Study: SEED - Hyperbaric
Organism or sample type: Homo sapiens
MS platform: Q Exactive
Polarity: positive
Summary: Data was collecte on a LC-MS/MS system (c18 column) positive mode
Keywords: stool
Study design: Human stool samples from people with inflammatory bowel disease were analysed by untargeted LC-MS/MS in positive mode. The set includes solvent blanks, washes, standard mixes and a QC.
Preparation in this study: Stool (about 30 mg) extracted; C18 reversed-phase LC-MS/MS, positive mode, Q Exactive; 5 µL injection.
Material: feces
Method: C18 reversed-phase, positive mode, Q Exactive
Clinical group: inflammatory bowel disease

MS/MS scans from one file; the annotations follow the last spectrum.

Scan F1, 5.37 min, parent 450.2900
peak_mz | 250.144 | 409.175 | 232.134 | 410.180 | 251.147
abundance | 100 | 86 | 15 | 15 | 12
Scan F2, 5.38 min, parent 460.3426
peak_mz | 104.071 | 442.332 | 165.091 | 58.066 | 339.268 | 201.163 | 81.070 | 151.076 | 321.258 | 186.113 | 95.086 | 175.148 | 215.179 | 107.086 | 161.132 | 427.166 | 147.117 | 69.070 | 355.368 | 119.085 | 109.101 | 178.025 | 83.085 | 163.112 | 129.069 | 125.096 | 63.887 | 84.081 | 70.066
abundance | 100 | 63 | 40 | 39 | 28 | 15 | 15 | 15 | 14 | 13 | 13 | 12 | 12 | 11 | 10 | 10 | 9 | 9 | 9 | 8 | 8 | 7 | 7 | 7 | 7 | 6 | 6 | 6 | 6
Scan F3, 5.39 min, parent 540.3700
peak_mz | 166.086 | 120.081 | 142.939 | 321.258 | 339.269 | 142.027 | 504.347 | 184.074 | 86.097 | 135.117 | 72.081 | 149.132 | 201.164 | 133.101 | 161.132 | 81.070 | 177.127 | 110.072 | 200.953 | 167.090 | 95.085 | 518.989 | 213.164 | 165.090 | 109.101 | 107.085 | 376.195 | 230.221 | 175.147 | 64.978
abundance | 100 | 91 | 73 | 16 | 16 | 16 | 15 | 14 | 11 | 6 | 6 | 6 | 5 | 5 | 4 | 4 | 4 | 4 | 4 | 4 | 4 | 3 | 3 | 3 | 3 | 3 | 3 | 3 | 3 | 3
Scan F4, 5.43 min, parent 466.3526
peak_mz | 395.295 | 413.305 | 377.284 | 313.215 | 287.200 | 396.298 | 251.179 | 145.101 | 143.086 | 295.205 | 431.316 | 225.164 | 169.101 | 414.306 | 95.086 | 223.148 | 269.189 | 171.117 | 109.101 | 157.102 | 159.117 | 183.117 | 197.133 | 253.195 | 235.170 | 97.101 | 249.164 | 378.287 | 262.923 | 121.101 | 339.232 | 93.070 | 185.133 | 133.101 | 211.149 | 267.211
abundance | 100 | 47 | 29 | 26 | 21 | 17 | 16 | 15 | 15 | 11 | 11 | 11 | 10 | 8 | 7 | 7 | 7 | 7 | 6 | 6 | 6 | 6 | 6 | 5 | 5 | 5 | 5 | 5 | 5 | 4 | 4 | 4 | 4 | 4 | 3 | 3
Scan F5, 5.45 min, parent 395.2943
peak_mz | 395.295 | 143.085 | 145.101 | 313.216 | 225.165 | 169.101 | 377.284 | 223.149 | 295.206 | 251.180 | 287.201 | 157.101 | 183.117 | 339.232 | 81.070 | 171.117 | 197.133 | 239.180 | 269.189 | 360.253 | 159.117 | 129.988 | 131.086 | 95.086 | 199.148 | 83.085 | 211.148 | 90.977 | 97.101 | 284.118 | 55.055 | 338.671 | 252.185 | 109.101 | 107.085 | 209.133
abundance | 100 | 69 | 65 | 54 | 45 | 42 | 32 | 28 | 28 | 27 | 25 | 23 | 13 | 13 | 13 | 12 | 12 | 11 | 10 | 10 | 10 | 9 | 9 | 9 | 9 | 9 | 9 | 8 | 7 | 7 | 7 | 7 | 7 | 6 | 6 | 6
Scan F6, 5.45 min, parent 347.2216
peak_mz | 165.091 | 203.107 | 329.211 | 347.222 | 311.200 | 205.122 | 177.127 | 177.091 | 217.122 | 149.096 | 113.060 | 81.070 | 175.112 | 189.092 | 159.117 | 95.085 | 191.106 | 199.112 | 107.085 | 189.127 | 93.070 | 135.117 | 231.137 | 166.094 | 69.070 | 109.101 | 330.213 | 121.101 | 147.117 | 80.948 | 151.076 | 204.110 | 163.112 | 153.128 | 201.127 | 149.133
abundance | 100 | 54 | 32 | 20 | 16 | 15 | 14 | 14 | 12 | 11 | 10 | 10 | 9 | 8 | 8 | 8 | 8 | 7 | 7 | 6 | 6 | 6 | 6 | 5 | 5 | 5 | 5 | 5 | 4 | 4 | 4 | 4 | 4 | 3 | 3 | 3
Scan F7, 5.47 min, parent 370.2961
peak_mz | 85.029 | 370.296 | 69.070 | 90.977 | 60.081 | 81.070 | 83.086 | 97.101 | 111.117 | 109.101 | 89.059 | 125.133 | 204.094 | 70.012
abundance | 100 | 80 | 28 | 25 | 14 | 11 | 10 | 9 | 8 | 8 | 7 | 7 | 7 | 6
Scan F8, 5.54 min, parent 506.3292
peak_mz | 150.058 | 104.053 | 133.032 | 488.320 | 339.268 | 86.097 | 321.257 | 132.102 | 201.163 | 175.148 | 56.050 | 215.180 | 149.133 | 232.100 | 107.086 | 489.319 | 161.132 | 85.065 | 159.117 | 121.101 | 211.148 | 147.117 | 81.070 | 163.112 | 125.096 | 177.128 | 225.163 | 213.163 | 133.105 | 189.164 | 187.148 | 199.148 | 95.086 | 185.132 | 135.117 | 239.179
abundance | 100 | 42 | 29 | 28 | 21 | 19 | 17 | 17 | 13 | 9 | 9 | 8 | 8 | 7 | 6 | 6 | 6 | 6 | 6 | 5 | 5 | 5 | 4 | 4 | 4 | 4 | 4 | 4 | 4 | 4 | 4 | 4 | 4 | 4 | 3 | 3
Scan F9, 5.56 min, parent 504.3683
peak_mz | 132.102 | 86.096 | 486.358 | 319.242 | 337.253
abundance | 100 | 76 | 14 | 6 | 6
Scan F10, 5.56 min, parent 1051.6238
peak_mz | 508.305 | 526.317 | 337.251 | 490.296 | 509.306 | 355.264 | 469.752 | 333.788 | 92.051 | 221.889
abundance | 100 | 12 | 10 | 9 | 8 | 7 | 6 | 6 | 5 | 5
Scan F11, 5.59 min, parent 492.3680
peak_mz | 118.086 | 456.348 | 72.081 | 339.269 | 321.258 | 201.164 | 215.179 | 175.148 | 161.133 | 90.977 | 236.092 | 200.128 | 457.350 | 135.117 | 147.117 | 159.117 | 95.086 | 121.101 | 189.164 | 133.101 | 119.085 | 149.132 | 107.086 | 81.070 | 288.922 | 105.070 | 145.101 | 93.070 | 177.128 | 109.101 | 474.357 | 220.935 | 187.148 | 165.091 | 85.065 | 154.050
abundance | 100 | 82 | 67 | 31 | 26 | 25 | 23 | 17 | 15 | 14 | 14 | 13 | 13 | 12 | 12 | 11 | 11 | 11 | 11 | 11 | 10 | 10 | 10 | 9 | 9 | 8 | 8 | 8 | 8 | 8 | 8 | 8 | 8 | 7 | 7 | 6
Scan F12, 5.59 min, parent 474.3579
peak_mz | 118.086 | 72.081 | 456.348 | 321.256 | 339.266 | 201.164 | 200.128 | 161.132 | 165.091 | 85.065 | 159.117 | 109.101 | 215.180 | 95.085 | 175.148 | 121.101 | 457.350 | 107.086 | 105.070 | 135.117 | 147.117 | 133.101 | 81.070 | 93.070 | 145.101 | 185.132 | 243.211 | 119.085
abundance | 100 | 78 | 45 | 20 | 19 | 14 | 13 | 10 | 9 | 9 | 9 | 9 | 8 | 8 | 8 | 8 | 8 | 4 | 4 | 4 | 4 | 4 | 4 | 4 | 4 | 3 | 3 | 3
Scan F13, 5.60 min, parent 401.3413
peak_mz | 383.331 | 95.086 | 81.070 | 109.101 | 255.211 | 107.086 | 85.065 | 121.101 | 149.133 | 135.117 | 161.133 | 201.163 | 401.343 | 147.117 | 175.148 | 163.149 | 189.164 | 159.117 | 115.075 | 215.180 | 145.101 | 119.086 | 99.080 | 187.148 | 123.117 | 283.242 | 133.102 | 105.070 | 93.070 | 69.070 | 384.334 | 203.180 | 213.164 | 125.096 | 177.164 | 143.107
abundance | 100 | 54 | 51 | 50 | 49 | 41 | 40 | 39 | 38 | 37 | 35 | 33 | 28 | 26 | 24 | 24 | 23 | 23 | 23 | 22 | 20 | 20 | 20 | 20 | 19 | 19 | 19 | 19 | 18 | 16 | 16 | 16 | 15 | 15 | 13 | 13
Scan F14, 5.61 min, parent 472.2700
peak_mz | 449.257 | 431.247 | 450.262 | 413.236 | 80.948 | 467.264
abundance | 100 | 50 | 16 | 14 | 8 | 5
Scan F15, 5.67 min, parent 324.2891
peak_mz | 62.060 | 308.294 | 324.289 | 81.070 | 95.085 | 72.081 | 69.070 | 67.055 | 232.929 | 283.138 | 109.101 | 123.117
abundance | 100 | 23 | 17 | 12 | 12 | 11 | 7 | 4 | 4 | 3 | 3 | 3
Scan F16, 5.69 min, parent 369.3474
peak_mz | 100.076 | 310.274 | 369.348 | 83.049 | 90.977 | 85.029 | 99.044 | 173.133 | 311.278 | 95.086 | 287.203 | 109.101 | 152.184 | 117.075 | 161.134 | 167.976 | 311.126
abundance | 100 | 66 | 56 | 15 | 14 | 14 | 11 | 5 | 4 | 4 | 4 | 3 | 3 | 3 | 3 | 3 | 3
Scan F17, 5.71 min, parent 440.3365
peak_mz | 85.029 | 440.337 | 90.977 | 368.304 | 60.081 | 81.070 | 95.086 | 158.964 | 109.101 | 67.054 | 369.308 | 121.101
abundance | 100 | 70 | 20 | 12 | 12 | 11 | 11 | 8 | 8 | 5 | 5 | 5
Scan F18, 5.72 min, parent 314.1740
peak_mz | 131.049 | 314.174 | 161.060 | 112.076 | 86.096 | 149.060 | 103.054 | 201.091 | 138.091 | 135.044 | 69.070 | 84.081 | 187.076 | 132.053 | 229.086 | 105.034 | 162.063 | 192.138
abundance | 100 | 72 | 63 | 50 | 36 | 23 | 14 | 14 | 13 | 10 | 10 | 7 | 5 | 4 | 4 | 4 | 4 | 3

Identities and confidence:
F1 (450.2900): No confident match or formula.
F2 (460.3426): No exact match. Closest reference: Val-CA, CC(C)C(NC(=O)CCC(C)C1CCC2C3C(O)CC4CC(O)CCC4(C)C3CC(O)C12C)C(=O)O ([M+H-2H2O]+ 472.3421), shifted by -12.0000 (-C). That gives C28H46NO4+. Treat the relationship as a lead only.
F3 (540.3700): Likely formula C33H49NO5 ([M+H]+, ion C33H50NO5+).
F4 (466.3526): Peaks explained: 413.305 C27H41O3+, 395.295 C27H39O2+, 377.284 C27H37O+, 251.179 C19H23+. Level 3: related to the [M+NH4]+ ion of trihydroxycholestanoic acid, CC(CCCC(C)C1CCC2C3C(O)CC4CC(O)CCC4(C)C3CC(O)C12C)C(=O)O, with -H2 (-2.0157 Da). So [M+NH4]+ of C27H44O5. Treat the relationship as a lead only.
F5 (395.2943): The ion is C27H39O2+.
F6 (347.2216): The ion is C21H31O4+. Possibly formed in the source.
F7 (370.2961): The ion is C21H40NO4+. Class: Fatty Acyls.
F8 (506.3292): Peaks explained: 150.058 C5H12NO2S+, 104.053 C4H10NS+. The ion is C29H48NO4S+. Class: Steroids and steroid derivatives.
F9 (504.3683): Likely formula C30H49NO5 ([M+H]+, ion C30H50NO5+). Class: Steroids and steroid derivatives.
Chance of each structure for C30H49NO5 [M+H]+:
  7-oxoisoleucinolithocholic acid, CCC(C)C(NC(=O)CCC(C)C1CCC2C3C(=O)CC4CC(O)CCC4(C)C3CCC12C)C(=O)O, p=0.24
  7-oxoleucinolithocholic acid, CC(C)CC(NC(=O)CCC(C)C1CCC2C3C(=O)CC4CC(O)CCC4(C)C3CCC12C)C(=O)O, p=0.15
  none of these, p=0.61
F10 (1051.6238): Unassigned.
F11 (492.3680): Putatively Val-UDCA (C29H49NO5, [M+H]+): CC(C)C(NC(=O)CCC(C)C1CCC2C3C(O)CC4CC(O)CCC4(C)C3CCC12C)C(=O)O Could also be Val-HDCA (CC(C)C(NC(=O)CCC(C)C1CCC2C3CC(O)C4CC(O)CCC4(C)C3CCC12C)C(=O)O).
F12 (474.3579): Fragment formulas: 118.086 C5H12NO2+, 72.081 C4H10N+. The ion is C29H48NO4+. Class: Steroids and steroid derivatives.
F13 (401.3413): The ion is C27H45O2+. Class: Steroids and steroid derivatives.
F14 (472.2700): No confident match or formula.
F15 (324.2891): Lipid: NAE 18:2 (C20H37NO2, [M+H]+).
F16 (369.3474): Assigned ions: 310.274 C19H36NO2+, 173.133 C13H17+, 100.076 C5H10NO+, 99.044 C5H7O2+, 85.029 C4H5O2+, 83.049 C5H7O+. The ion is C22H45N2O2+.
F17 (440.3365): Level 3: CAR 18:2;O | C25H45NO5 | [M+H]+.
F18 (314.1740): The ion is C19H24NO3+.
